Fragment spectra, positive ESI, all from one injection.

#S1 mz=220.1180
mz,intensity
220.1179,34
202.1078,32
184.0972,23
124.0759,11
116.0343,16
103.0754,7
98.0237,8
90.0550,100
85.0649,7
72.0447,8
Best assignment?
Assigned ions: 202.1078 C9H16NO4+, 90.0550 C3H8NO2+. C9H17NO5, seen as [M+H]+. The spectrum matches pantothenic acid, C(CC(=O)O)NC(=O)C(O)C(C)(C)CO (MSI level 2). (Organooxygen compounds). RT = 0.6 min

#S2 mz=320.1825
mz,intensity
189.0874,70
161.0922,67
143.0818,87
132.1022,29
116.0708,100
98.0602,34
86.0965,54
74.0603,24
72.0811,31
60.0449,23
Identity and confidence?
Fragment formulas: 143.0818 C6H11N2O2+, 116.0708 C5H10NO2+. C13H26N3O6+; most likely C13H25N3O6 as [M+H]+. No structure assigned. Class: Carboxylic acids and derivatives. Confidence 0.96. RT = 0.7 min.
Candidates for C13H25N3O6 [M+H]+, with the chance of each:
  Ser-Thr-Ile, CCC(C)C(NC(=O)C(NC(=O)C(N)CO)C(C)O)C(=O)O, p=0.10
  Ser-Thr-Leu, CC(C)CC(NC(=O)C(NC(=O)C(N)CO)C(C)O)C(=O)O, p=0.10
  none of these, p=0.80

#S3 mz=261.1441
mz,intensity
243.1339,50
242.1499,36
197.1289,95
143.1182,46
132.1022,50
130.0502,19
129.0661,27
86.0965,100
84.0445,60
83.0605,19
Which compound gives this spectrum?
C11H21N2O5+; most likely C11H20N2O5 as [M+H]+. No structure assigned. Class: Carboxylic acids and derivatives. Confidence 0.94. RT = 0.6 min.
Candidates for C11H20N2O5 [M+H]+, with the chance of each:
  glutamylisoleucine, CCC(C)C(NC(=O)C(N)CCC(=O)O)C(=O)O, p=0.43
  Glu-Leu, CC(C)CC(NC(=O)C(N)CCC(=O)O)C(=O)O, p=0.03
  gamma-Glu-Ile, CCC(C)C(NC(=O)CCC(N)C(=O)O)C(=O)O, p=0.03
  none of these, p=0.51

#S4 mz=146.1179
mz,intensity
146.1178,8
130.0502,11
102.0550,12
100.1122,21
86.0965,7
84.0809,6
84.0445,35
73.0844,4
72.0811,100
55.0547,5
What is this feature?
The ion is C7H16NO2+. Confidence 0.99. RT = 0.7 min

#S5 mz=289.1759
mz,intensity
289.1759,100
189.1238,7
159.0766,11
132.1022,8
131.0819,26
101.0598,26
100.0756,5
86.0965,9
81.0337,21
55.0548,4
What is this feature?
The ion is C13H25N2O5+. Class: Carboxylic acids and derivatives. Confidence 0.93. RT = 0.7 min

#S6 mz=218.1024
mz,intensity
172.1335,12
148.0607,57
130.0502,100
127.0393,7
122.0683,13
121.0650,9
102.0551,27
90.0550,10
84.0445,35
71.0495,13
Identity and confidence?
C9H16NO5+; most likely C9H15NO5 as [M+H]+. No structure assigned. Class: Carboxylic acids and derivatives. Confidence 0.95. RT = 0.7 min.
Candidates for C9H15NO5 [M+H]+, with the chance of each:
  2-(butanoylamino)pentanedioic acid, CCCC(=O)NC(CCC(=O)O)C(=O)O, p=0.42
  none of these, p=0.58

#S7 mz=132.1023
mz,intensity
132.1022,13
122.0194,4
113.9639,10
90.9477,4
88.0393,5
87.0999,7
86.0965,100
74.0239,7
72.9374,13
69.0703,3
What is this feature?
Fragments: 88.0393 C3H6NO2+, 86.0965 C5H12N+, 74.0239 C2H4NO2+. The ion is C6H14NO2+. Class: Carboxylic acids and derivatives. May be an in-source fragment. Confidence 1.00. RT = 0.7 min

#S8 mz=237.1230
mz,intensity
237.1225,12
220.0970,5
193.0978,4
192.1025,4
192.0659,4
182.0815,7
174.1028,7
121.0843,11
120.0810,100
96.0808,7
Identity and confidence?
The ion is C12H17N2O3+. Class: Carboxylic acids and derivatives. Confidence 1.00. RT = 0.6 min

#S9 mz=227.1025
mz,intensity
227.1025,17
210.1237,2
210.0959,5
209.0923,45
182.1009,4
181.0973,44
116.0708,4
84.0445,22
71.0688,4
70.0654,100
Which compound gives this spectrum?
Fragment formulas: 209.0923 C10H13N2O3+, 181.0973 C9H13N2O2+, 70.0654 C4H8N+. The ion is C10H15N2O4+. Class: Carboxylic acids and derivatives. Confidence 1.00. RT = 0.5 min

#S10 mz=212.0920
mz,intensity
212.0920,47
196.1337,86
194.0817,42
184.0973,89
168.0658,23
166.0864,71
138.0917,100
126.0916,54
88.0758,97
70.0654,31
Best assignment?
Assigned ions: 138.0917 C8H12NO+, 88.0758 C4H10NO+. The ion is C10H14NO4+. Class: Carboxylic acids and derivatives. Confidence 1.00. RT = 0.9 min.
Candidates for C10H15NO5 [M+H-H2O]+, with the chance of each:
  2-(2-oxopiperidin-1-yl)pentanedioic acid, O=C(O)CCC(C(=O)O)N1CCCCC1=O, p=0.12
  O=C(O)CCCCN1C(=O)CCC1C(=O)O (in silico), p=0.05
  none of these, p=0.83

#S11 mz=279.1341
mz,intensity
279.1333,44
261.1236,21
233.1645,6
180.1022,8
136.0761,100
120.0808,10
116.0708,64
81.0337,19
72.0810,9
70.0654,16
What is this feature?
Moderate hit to tyrosyl-proline, NC(Cc1ccc(O)cc1)C(=O)N1CCCC1C(=O)O; C14H18N2O4 as [M+H]+. The formula is firmer than the structure. (Carboxylic acids and derivatives). RT = 0.7 min

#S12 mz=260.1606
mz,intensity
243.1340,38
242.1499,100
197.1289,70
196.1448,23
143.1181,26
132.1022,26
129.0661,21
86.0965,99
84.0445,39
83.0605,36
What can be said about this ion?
Assigned ions: 242.1499 C11H20N3O3+, 86.0965 C5H12N+. C11H22N3O4+; most likely C11H21N3O4 as [M+H]+. No structure assigned. Confidence 0.98. RT = 0.5 min.
Candidates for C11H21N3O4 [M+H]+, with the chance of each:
  Gln-Ile, CCC(C)C(NC(=O)C(N)CCC(N)=O)C(=O)O, p=0.10
  Gln-Leu, CC(C)CC(NC(=O)C(N)CCC(N)=O)C(=O)O, p=0.06
  none of these, p=0.84

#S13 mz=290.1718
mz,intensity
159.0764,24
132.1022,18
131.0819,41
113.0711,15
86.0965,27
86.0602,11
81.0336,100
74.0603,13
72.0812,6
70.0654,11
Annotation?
C12H24N3O5+; most likely C12H23N3O5 as [M+H]+. No structure assigned. Confidence 0.94. RT = 0.7 min

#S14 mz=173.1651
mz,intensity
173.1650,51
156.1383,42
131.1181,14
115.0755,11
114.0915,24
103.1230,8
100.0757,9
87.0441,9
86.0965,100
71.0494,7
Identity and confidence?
C9H21N2O+; most likely C9H20N2O as [M+H]+. No structure assigned. Confidence 0.98. RT = 0.5 min.
Candidates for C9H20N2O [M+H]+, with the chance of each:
  N-(5-aminopentyl)butanamide, CCCC(=O)NCCCCCN (in silico), p=0.10
  N-(5-aminopentyl)-2-methylpropanamide, CC(C)C(=O)NCCCCCN, p=0.09
  none of these, p=0.81

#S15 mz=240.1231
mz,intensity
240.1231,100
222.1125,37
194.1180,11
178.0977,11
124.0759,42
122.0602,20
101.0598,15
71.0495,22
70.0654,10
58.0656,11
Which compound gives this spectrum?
C12H18NO4+; most likely C12H17NO4 as [M+H]+. No structure assigned. Confidence 0.82. RT = 0.5 min.
Candidates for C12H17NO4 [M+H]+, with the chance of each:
  2-(hydroxymethyl)-5-(4-methoxyanilino)oxolan-3-ol, COc1ccc(NC2CC(O)C(CO)O2)cc1, p=0.09
  O=C1C(O)C23CCCOC2OCC32CCCN12, p=0.03
  none of these, p=0.88

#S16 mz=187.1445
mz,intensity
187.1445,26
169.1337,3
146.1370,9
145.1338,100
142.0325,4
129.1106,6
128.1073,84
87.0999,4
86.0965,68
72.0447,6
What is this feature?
Putatively N-(5-acetamidopentyl)acetamide (C9H18N2O2, [M+H]+): CC(=O)NCCCCCNC(C)=O. Compound class: Carboxylic acids and derivatives. RT = 0.7 min

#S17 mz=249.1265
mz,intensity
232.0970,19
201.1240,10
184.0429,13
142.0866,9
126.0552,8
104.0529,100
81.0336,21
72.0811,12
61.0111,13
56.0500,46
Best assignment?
Fragments: 104.0529 C4H10NS+, 61.0111 C2H5S+, 56.0500 C3H6N+. C10H20N2O3S, [M+H]+: met-val or an isomer (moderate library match). CSCCC(N)C(=O)NC(C(=O)O)C(C)C. RT = 0.6 min

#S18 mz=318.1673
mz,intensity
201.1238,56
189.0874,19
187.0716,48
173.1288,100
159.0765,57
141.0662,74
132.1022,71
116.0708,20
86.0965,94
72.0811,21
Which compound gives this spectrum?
C13H24N3O6+; most likely C13H23N3O6 as [M+H]+. No structure assigned. Confidence 0.95. RT = 0.8 min

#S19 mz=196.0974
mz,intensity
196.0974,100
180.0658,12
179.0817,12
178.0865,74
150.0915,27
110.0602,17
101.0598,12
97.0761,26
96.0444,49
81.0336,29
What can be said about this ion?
Main product ions: 178.0865 C10H12NO2+, 150.0915 C9H12NO+, 96.0444 C5H6NO+, 81.0336 C5H5O+. The ion is C10H14NO3+. Confidence 0.99. RT = 0.5 min

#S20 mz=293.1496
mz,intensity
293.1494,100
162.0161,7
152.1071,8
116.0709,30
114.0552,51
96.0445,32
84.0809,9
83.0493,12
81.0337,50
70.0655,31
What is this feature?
Tentative composition C15H21N2O4+. This ion alone may not settle the call. Confidence 0.62. RT = 0.8 min

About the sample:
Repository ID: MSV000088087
